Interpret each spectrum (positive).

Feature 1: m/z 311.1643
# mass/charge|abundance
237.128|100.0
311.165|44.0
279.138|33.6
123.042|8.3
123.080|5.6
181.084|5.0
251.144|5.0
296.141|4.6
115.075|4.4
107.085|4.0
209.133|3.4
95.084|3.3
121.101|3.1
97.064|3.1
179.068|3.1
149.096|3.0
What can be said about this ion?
Ion formula C20H23O3+; adduct and structure open. Estimated probability 1.00. Observed at 580 s.
Peaks: 107.085 C8H11+ | 115.075 C6H11O2+ | 237.128 C17H17O+ loss of C3H6O2 | 251.144 C18H19O+ loss of C2H4O2 | 279.138 C19H19O2+ loss of CH4O | 311.165 C20H23O3+ precursor

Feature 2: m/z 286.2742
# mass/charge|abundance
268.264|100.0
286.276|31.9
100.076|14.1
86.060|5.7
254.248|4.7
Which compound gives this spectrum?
C17H36NO2+; most likely C17H35NO2 as [M+H]+. No structure assigned. Estimated probability 0.87. Observed at 573 s.
Peaks: 86.060 C4H8NO+ | 100.076 C5H10NO+ | 254.248 C16H32NO+ loss of CH4O | 268.264 C17H34NO+ loss of H2O | 286.276 C17H36NO2+ precursor

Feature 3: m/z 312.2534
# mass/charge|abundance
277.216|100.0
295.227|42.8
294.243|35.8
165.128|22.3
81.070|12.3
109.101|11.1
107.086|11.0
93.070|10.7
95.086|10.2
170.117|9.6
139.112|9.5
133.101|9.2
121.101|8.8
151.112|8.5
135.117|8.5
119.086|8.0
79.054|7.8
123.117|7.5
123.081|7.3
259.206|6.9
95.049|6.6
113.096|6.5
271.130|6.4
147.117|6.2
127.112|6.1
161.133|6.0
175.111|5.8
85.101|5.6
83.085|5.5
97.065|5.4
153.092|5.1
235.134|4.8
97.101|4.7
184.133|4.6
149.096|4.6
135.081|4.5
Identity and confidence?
Ion formula C18H34NO3+; adduct and structure open. Estimated probability 1.00. Observed at 576 s.
Peaks: 79.054 C6H7+ | 81.070 C6H9+ | 83.085 C6H11+ | 85.101 C6H13+ | 93.070 C7H9+ | 95.049 C6H7O+ | 95.086 C7H11+ | 97.065 C6H9O+ | 97.101 C7H13+ | 107.086 C8H11+ | 109.101 C8H13+ | 113.096 C7H13O+ | 119.086 C9H11+ | 121.101 C9H13+ | 123.117 C9H15+ | 127.112 C8H15O+ | 133.101 C10H13+ | 135.081 C9H11O+ | 135.117 C10H15+ | 139.112 C9H15O+ | 147.117 C11H15+ | 149.096 C10H13O+ | 151.112 C10H15O+ | 153.092 C9H13O2+ | 161.133 C12H17+ | 165.128 C11H17O+ | 170.117 C9H16NO2+ | 184.133 C10H18NO2+ | 259.206 C18H27O+ loss of 2 H2O + NH3 | 277.216 C18H29O2+ loss of H2O + NH3 | 294.243 C18H32NO2+ loss of H2O | 295.227 C18H31O3+ loss of NH3

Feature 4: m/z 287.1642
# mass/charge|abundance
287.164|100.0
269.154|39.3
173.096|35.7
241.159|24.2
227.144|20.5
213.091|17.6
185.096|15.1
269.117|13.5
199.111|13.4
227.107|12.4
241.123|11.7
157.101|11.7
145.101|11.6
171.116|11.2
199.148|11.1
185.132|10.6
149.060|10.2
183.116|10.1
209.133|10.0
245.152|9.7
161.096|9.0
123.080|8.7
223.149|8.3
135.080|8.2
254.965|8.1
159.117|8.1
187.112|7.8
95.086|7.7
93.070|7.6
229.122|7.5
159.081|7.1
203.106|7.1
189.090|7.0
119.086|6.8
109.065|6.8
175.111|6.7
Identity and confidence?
Ion formula C18H23O3+; adduct and structure open. Estimated probability 1.00. Observed at 531 s.
Peaks: 93.070 C7H9+ | 95.086 C7H11+ | 109.065 C7H9O+ | 119.086 C9H11+ | 135.080 C9H11O+ | 145.101 C11H13+ | 149.060 C9H9O2+ | 157.101 C12H13+ | 159.081 C11H11O+ | 159.117 C12H15+ | 161.096 C11H13O+ | 171.116 C13H15+ | 173.096 C12H13O+ | 175.111 C12H15O+ | 183.116 C14H15+ | 185.096 C13H13O+ | 185.132 C14H17+ | 187.112 C13H15O+ | 189.090 C12H13O2+ loss of C6H10O | 199.111 C14H15O+ loss of C4H8O2 | 199.148 C15H19+ loss of C3H4O3 | 203.106 C13H15O2+ loss of C5H8O | 209.133 C16H17+ loss of C2H6O3 | 213.091 C14H13O2+ loss of C4H10O | 223.149 C17H19+ loss of CH2O2 + H2O | 227.107 C15H15O2+ loss of C3H8O | 227.144 C16H19O+ loss of C2H4O2 | 229.122 C15H17O2+ loss of C3H6O | 241.123 C16H17O2+ loss of C2H6O | 241.159 C17H21O+ loss of CH2O2 | 269.154 C18H21O2+ loss of H2O | 287.164 C18H23O3+ precursor

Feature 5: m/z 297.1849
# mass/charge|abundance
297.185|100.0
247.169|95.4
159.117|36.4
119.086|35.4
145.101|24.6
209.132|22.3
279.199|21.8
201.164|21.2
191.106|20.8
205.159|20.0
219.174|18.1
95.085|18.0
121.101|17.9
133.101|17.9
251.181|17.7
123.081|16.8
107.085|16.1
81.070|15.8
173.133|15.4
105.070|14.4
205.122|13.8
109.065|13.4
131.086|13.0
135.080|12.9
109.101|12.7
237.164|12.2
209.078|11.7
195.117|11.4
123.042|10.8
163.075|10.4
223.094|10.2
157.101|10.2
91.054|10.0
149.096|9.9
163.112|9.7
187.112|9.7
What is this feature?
Ion formula C20H25O2+; adduct and structure open. Estimated probability 1.00. Observed at 550 s.
Peaks: 81.070 C6H9+ | 91.054 C7H7+ | 95.085 C7H11+ | 105.070 C8H9+ | 107.085 C8H11+ | 109.065 C7H9O+ | 109.101 C8H13+ | 119.086 C9H11+ | 121.101 C9H13+ | 131.086 C10H11+ | 133.101 C10H13+ | 135.080 C9H11O+ | 145.101 C11H13+ | 149.096 C10H13O+ | 157.101 C12H13+ | 159.117 C12H15+ | 163.075 C10H11O2+ | 163.112 C11H15O+ | 173.133 C13H17+ | 187.112 C13H15O+ | 191.106 C12H15O2+ | 195.117 C15H15+ | 201.164 C15H21+ loss of C5H4O2 | 205.122 C13H17O2+ loss of C7H8 | 205.159 C14H21O+ loss of C6H4O | 209.132 C16H17+ loss of C4H8O2 | 237.164 C18H21+ loss of C2H4O2 | 247.169 C16H23O2+ loss of C4H2 | 297.185 C20H25O2+ precursor

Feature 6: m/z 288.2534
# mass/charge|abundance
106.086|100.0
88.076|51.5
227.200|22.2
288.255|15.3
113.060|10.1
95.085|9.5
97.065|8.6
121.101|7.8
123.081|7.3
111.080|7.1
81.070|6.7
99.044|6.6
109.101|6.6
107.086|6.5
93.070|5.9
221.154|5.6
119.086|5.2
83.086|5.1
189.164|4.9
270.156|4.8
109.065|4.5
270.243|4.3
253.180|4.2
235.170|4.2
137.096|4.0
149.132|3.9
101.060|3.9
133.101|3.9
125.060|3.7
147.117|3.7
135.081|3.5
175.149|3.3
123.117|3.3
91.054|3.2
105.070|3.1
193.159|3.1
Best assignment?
Ion formula C16H34NO3+; adduct and structure open. Estimated probability 1.00. Observed at 584 s.
Peaks: 81.070 C6H9+ | 83.086 C6H11+ | 88.076 C4H10NO+ | 93.070 C7H9+ | 95.085 C7H11+ | 97.065 C6H9O+ | 99.044 C5H7O2+ | 106.086 C4H12NO2+ | 107.086 C8H11+ | 109.065 C7H9O+ | 109.101 C8H13+ | 111.080 C7H11O+ | 113.060 C6H9O2+ | 119.086 C9H11+ | 121.101 C9H13+ | 189.164 C14H21+ loss of C2H13NO3 | 227.200 C14H27O2+ loss of C2H7NO | 270.243 C16H32NO2+ loss of H2O | 288.255 C16H34NO3+ precursor

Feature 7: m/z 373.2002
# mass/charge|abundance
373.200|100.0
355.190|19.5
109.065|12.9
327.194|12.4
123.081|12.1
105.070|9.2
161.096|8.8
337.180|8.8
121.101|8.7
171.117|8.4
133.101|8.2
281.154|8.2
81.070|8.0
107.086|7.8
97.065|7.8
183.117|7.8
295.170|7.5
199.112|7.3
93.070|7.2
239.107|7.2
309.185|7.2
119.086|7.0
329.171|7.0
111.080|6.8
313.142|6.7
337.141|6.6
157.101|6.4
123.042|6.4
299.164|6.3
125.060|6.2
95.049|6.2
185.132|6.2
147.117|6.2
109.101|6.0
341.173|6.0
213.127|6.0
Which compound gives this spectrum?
Best ion formula, uncertain: C22H29O5+. Estimated probability 0.85. Observed at 554 s.
Peaks: 81.070 C6H9+ | 93.070 C7H9+ | 95.049 C6H7O+ | 97.065 C6H9O+ | 105.070 C8H9+ | 107.086 C8H11+ | 109.065 C7H9O+ | 109.101 C8H13+ | 111.080 C7H11O+ | 119.086 C9H11+ | 121.101 C9H13+ | 125.060 C7H9O2+ | 133.101 C10H13+ | 147.117 C11H15+ | 157.101 C12H13+ | 161.096 C11H13O+ | 171.117 C13H15+ | 183.117 C14H15+ | 185.132 C14H17+ | 199.112 C14H15O+ | 213.127 C15H17O+ | 239.107 C16H15O2+ | 281.154 C19H21O2+ loss of C3H8O3 | 295.170 C20H23O2+ loss of C2H6O3 | 299.164 C19H23O3+ loss of C3H6O2 | 309.185 C21H25O2+ loss of CH2O2 + H2O | 327.194 C21H27O3+ loss of CH2O2 | 337.180 C22H25O3+ loss of 2 H2O | 355.190 C22H27O4+ loss of H2O | 373.200 C22H29O5+ precursor

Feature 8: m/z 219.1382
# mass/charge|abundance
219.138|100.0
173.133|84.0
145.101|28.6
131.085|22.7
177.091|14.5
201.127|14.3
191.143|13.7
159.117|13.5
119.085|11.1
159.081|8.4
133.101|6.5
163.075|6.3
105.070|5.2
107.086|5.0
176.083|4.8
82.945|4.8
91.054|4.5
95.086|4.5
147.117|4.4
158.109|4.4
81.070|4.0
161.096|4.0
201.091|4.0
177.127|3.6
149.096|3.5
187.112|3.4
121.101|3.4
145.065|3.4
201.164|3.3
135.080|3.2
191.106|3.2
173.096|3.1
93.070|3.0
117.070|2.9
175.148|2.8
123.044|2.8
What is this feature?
Ion formula C14H19O2+; adduct and structure open. Estimated probability 1.00. Observed at 576 s.
Peaks: 81.070 C6H9+ | 91.054 C7H7+ | 95.086 C7H11+ | 105.070 C8H9+ | 107.086 C8H11+ | 119.085 C9H11+ | 121.101 C9H13+ loss of C5H6O2 | 131.085 C10H11+ loss of C4H8O2 | 133.101 C10H13+ loss of C4H6O2 | 145.065 C10H9O+ loss of C4H10O | 145.101 C11H13+ loss of C3H6O2 | 147.117 C11H15+ loss of C3H4O2 | 149.096 C10H13O+ loss of C4H6O | 159.081 C11H11O+ loss of C3H8O | 159.117 C12H15+ loss of C2H4O2 | 161.096 C11H13O+ loss of C3H6O | 163.075 C10H11O2+ loss of C4H8 | 173.133 C13H17+ loss of CH2O2 | 177.091 C11H13O2+ loss of C3H6 | 177.127 C12H17O+ loss of C2H2O | 187.112 C13H15O+ loss of CH4O | 191.143 C13H19O+ loss of CO | 201.127 C14H17O+ loss of H2O | 219.138 C14H19O2+ precursor

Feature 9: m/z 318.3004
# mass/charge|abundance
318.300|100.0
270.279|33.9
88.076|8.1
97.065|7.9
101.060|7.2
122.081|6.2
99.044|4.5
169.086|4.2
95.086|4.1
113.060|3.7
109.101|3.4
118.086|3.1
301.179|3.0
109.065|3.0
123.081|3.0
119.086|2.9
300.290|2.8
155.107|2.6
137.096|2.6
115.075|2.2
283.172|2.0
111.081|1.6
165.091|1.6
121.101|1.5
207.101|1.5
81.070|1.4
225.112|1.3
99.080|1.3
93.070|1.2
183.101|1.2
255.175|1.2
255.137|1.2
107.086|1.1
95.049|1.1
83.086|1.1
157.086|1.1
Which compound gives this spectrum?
Ion formula C18H40NO3+; adduct and structure open. Estimated probability 0.97. Observed at 586 s.
Peaks: 81.070 C6H9+ | 88.076 C4H10NO+ | 95.086 C7H11+ | 97.065 C6H9O+ | 99.044 C5H7O2+ | 101.060 C5H9O2+ | 109.065 C7H9O+ | 109.101 C8H13+ | 111.081 C7H11O+ | 113.060 C6H9O2+ | 115.075 C6H11O2+ | 118.086 C5H12NO2+ | 119.086 C9H11+ | 121.101 C9H13+ | 122.081 C4H12NO3+ | 137.096 C9H13O+ | 155.107 C9H15O2+ | 270.279 C17H36NO+ loss of CH4O2 | 300.290 C18H38NO2+ loss of H2O | 318.300 C18H40NO3+ precursor

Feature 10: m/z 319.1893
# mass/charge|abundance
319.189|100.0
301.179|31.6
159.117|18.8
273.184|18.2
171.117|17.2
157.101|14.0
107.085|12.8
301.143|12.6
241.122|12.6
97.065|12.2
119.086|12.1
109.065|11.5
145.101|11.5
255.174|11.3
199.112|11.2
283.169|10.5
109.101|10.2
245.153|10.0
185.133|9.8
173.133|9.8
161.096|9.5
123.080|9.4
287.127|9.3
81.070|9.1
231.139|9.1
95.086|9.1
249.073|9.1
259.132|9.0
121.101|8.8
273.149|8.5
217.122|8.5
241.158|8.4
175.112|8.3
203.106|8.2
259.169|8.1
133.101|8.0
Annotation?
Ion formula C19H27O4+; adduct and structure open. Estimated probability 1.00. Observed at 553 s.
Peaks: 81.070 C6H9+ | 95.086 C7H11+ | 97.065 C6H9O+ | 107.085 C8H11+ | 109.065 C7H9O+ | 109.101 C8H13+ | 119.086 C9H11+ | 121.101 C9H13+ | 133.101 C10H13+ | 145.101 C11H13+ | 157.101 C12H13+ | 159.117 C12H15+ | 161.096 C11H13O+ | 171.117 C13H15+ | 173.133 C13H17+ | 175.112 C12H15O+ | 185.133 C14H17+ | 199.112 C14H15O+ | 217.122 C14H17O2+ | 231.139 C15H19O2+ loss of C4H8O2 | 241.122 C16H17O2+ loss of C3H10O2 | 241.158 C17H21O+ loss of C2H6O3 | 245.153 C16H21O2+ loss of C3H6O2 | 255.174 C18H23O+ loss of CH2O2 + H2O | 259.169 C17H23O2+ loss of C2H4O2 | 273.149 C17H21O3+ loss of C2H6O | 273.184 C18H25O2+ loss of CH2O2 | 283.169 C19H23O2+ loss of 2 H2O | 301.179 C19H25O3+ loss of H2O | 319.189 C19H27O4+ precursor

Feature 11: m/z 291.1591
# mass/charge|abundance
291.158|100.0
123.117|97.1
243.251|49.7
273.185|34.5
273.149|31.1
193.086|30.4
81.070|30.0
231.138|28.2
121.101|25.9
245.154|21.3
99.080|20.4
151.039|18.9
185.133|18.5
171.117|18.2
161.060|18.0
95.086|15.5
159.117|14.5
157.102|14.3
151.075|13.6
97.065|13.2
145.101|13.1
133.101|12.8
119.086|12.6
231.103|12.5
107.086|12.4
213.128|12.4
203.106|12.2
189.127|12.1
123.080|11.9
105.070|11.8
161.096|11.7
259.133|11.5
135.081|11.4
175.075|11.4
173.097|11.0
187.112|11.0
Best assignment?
Ion formula C17H23O4+; adduct and structure open. Estimated probability 1.00. Observed at 535 s.
Peaks: 81.070 C6H9+ | 95.086 C7H11+ | 97.065 C6H9O+ | 99.080 C6H11O+ | 105.070 C8H9+ | 107.086 C8H11+ | 119.086 C9H11+ | 121.101 C9H13+ | 123.117 C9H15+ | 133.101 C10H13+ | 135.081 C9H11O+ | 145.101 C11H13+ | 151.039 C8H7O3+ | 151.075 C9H11O2+ | 157.102 C12H13+ | 159.117 C12H15+ | 161.060 C10H9O2+ | 161.096 C11H13O+ | 171.117 C13H15+ | 173.097 C12H13O+ | 175.075 C11H11O2+ | 185.133 C14H17+ | 187.112 C13H15O+ | 189.127 C13H17O+ | 193.086 C11H13O3+ loss of C6H10O | 203.106 C13H15O2+ loss of C4H8O2 | 213.128 C15H17O+ loss of C2H6O3 | 231.138 C15H19O2+ loss of C2H4O2 | 245.154 C16H21O2+ loss of CH2O2 | 259.133 C16H19O3+ loss of CH4O | 273.149 C17H21O3+ loss of H2O | 291.158 C17H23O4+ precursor

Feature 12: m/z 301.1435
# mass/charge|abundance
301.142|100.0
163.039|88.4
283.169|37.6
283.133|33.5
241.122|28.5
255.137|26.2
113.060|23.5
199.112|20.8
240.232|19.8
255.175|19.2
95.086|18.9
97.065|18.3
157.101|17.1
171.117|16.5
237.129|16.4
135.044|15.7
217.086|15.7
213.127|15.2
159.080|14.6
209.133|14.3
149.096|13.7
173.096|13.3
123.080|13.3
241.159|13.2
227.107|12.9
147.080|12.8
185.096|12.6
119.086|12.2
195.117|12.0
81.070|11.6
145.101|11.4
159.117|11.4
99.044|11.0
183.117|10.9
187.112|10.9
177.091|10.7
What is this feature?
Ion formula C18H21O4+; adduct and structure open. Estimated probability 0.94. Observed at 552 s.
Peaks: 81.070 C6H9+ | 95.086 C7H11+ | 97.065 C6H9O+ | 99.044 C5H7O2+ | 113.060 C6H9O2+ | 119.086 C9H11+ | 135.044 C8H7O2+ | 145.101 C11H13+ | 147.080 C10H11O+ | 149.096 C10H13O+ | 157.101 C12H13+ | 159.080 C11H11O+ | 159.117 C12H15+ | 163.039 C9H7O3+ | 171.117 C13H15+ | 173.096 C12H13O+ | 177.091 C11H13O2+ | 183.117 C14H15+ | 185.096 C13H13O+ | 187.112 C13H15O+ | 195.117 C15H15+ | 199.112 C14H15O+ | 209.133 C16H17+ loss of C2H4O4 | 213.127 C15H17O+ loss of C3H4O3 | 217.086 C13H13O3+ loss of C5H8O | 227.107 C15H15O2+ loss of C3H6O2 | 241.122 C16H17O2+ loss of C2H4O2 | 255.137 C17H19O2+ loss of CH2O2 | 283.133 C18H19O3+ loss of H2O | 301.142 C18H21O4+ precursor

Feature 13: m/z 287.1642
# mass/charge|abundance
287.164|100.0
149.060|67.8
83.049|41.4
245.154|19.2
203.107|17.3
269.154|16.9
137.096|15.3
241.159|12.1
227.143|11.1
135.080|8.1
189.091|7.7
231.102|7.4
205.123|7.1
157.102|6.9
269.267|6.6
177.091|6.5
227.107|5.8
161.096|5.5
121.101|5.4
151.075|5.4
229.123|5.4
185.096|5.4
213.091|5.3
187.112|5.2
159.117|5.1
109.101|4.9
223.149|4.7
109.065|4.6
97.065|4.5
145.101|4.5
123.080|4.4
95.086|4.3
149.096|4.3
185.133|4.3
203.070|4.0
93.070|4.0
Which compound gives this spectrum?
Ion formula C18H23O3+; adduct and structure open. Estimated probability 1.00. Observed at 553 s.
Peaks: 83.049 C5H7O+ | 93.070 C7H9+ | 95.086 C7H11+ | 97.065 C6H9O+ | 109.065 C7H9O+ | 109.101 C8H13+ | 121.101 C9H13+ | 135.080 C9H11O+ | 137.096 C9H13O+ | 145.101 C11H13+ | 149.060 C9H9O2+ | 149.096 C10H13O+ | 151.075 C9H11O2+ | 157.102 C12H13+ | 159.117 C12H15+ | 161.096 C11H13O+ | 177.091 C11H13O2+ | 185.096 C13H13O+ | 185.133 C14H17+ | 187.112 C13H15O+ | 189.091 C12H13O2+ loss of C6H10O | 203.070 C12H11O3+ loss of C6H12 | 203.107 C13H15O2+ loss of C5H8O | 205.123 C13H17O2+ loss of C5H6O | 213.091 C14H13O2+ loss of C4H10O | 223.149 C17H19+ loss of CH2O2 + H2O | 227.107 C15H15O2+ loss of C3H8O | 227.143 C16H19O+ loss of C2H4O2 | 229.123 C15H17O2+ loss of C3H6O | 231.102 C14H15O3+ loss of C4H8 | 241.159 C17H21O+ loss of CH2O2 | 245.154 C16H21O2+ loss of C2H2O | 269.154 C18H21O2+ loss of H2O | 287.164 C18H23O3+ precursor

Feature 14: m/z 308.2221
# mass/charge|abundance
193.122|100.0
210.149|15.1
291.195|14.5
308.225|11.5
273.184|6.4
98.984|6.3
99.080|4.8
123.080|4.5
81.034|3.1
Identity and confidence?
Ion formula C18H30NO3+; adduct and structure open. Estimated probability 0.97. Observed at 582 s.
Peaks: 99.080 C6H11O+ | 193.122 C12H17O2+ | 210.149 C12H20NO2+ loss of C6H10O | 273.184 C18H25O2+ loss of H2O + NH3 | 291.195 C18H27O3+ loss of NH3 | 308.225 C18H30NO3+ precursor

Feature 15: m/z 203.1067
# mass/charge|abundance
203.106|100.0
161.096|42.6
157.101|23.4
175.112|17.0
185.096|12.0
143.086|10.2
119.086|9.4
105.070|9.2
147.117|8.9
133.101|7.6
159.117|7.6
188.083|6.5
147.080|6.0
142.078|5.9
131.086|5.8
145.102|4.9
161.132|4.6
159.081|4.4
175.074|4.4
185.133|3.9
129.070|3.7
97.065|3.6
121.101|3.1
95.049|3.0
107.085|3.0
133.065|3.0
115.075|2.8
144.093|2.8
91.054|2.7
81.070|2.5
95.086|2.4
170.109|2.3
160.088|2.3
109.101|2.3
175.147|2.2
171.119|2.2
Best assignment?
Ion formula C13H15O2+; adduct and structure open. Estimated probability 1.00. Observed at 546 s.
Peaks: 81.070 C6H9+ | 91.054 C7H7+ | 95.049 C6H7O+ | 95.086 C7H11+ | 97.065 C6H9O+ | 105.070 C8H9+ loss of C5H6O2 | 107.085 C8H11+ loss of C5H4O2 | 115.075 C6H11O2+ loss of C7H4 | 119.086 C9H11+ loss of C4H4O2 | 121.101 C9H13+ loss of C4H2O2 | 129.070 C10H9+ loss of C3H6O2 | 131.086 C10H11+ loss of C3H4O2 | 133.065 C9H9O+ loss of C4H6O | 133.101 C10H13+ loss of C3H2O2 | 142.078 C11H10+• | 143.086 C11H11+ loss of C2H4O2 | 145.102 C11H13+ loss of C2H2O2 | 147.080 C10H11O+ loss of C3H4O | 147.117 C11H15+ loss of C2O2 | 157.101 C12H13+ loss of CH2O2 | 159.081 C11H11O+ loss of C2H4O | 159.117 C12H15+ loss of CO2 | 161.096 C11H13O+ loss of C2H2O | 175.112 C12H15O+ loss of CO | 185.096 C13H13O+ loss of H2O | 188.083 C12H12O2+• | 203.106 C13H15O2+ precursor

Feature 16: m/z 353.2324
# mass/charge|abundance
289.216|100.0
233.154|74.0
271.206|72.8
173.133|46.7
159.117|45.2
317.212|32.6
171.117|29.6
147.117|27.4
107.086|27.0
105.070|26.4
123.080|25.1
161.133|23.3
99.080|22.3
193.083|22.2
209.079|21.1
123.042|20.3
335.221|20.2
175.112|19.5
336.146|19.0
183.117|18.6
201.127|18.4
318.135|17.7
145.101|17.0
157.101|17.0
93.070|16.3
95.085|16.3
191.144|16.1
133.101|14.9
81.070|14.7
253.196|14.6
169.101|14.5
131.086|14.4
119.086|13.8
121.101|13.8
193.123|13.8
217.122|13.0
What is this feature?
Ion formula C20H33O5+; adduct and structure open. Estimated probability 1.00. Observed at 552 s.
Peaks: 81.070 C6H9+ | 93.070 C7H9+ | 95.085 C7H11+ | 99.080 C6H11O+ | 105.070 C8H9+ | 107.086 C8H11+ | 119.086 C9H11+ | 121.101 C9H13+ | 131.086 C10H11+ | 133.101 C10H13+ | 145.101 C11H13+ | 147.117 C11H15+ | 157.101 C12H13+ | 159.117 C12H15+ | 161.133 C12H17+ | 169.101 C13H13+ | 171.117 C13H15+ | 173.133 C13H17+ | 175.112 C12H15O+ | 183.117 C14H15+ | 191.144 C13H19O+ | 193.123 C12H17O2+ | 233.154 C15H21O2+ | 253.196 C19H25+ | 271.206 C19H27O+ loss of CH6O4 | 289.216 C19H29O2+ loss of CH2O2 + H2O | 317.212 C20H29O3+ loss of 2 H2O | 335.221 C20H31O4+ loss of H2O

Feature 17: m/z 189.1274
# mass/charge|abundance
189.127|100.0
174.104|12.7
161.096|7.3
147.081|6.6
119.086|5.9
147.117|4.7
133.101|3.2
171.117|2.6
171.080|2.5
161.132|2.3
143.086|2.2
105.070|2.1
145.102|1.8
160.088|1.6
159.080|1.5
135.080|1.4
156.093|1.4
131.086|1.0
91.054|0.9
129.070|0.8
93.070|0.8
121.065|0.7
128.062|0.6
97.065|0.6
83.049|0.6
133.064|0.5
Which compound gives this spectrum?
Ion formula C13H17O+; adduct and structure open. Estimated probability 1.00. Observed at 541 s.
Peaks: 83.049 C5H7O+ | 91.054 C7H7+ loss of C6H10O | 93.070 C7H9+ loss of C6H8O | 97.065 C6H9O+ loss of C7H8 | 105.070 C8H9+ loss of C5H8O | 119.086 C9H11+ loss of C4H6O | 121.065 C8H9O+ loss of C5H8 | 129.070 C10H9+ loss of C3H8O | 131.086 C10H11+ loss of C3H6O | 133.064 C9H9O+ loss of C4H8 | 133.101 C10H13+ loss of C3H4O | 135.080 C9H11O+ loss of C4H6 | 143.086 C11H11+ loss of C2H6O | 145.102 C11H13+ loss of C2H4O | 147.081 C10H11O+ loss of C3H6 | 147.117 C11H15+ loss of C2H2O | 156.093 C12H12+• | 159.080 C11H11O+ loss of C2H6 | 160.088 C11H12O+• | 161.096 C11H13O+ loss of C2H4 | 161.132 C12H17+ loss of CO | 171.117 C13H15+ loss of H2O | 174.104 C12H14O+• | 189.127 C13H17O+ precursor

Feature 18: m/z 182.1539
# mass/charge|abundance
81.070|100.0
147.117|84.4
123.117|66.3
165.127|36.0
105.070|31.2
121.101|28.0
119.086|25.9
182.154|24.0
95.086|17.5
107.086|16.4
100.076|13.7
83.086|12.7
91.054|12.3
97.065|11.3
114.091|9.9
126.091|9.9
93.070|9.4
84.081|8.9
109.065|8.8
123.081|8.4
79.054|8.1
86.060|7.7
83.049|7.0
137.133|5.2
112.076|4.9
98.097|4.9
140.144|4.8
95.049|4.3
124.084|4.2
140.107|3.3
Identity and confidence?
Ion formula C11H20NO+; adduct and structure open. Estimated probability 0.99. Observed at 530 s.
Peaks: 79.054 C6H7+ | 81.070 C6H9+ | 83.049 C5H7O+ loss of C6H13N | 83.086 C6H11+ loss of C5H9NO | 84.081 C5H10N+ loss of C6H10O | 86.060 C4H8NO+ loss of C7H12 | 91.054 C7H7+ loss of C4H13NO | 93.070 C7H9+ loss of C4H11NO | 95.049 C6H7O+ loss of C5H13N | 95.086 C7H11+ loss of C4H9NO | 97.065 C6H9O+ loss of C5H11N | 98.097 C6H12N+ loss of C5H8O | 100.076 C5H10NO+ loss of C6H10 | 105.070 C8H9+ loss of C3H11NO | 107.086 C8H11+ loss of C3H9NO | 109.065 C7H9O+ loss of C4H11N | 112.076 C6H10NO+ loss of C5H10 | 114.091 C6H12NO+ loss of C5H8 | 119.086 C9H11+ loss of C2H9NO | 121.101 C9H13+ loss of C2H7NO | 123.117 C9H15+ loss of C2H5NO | 126.091 C7H12NO+ loss of C4H8 | 137.133 C10H17+ loss of CH3NO | 140.144 C9H18N+ loss of C2H2O | 147.117 C11H15+ loss of H2O + NH3 | 165.127 C11H17O+ loss of NH3 | 182.154 C11H20NO+ precursor

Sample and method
Source given for the study: environmental samples
MS platform: Q Exactive
Sample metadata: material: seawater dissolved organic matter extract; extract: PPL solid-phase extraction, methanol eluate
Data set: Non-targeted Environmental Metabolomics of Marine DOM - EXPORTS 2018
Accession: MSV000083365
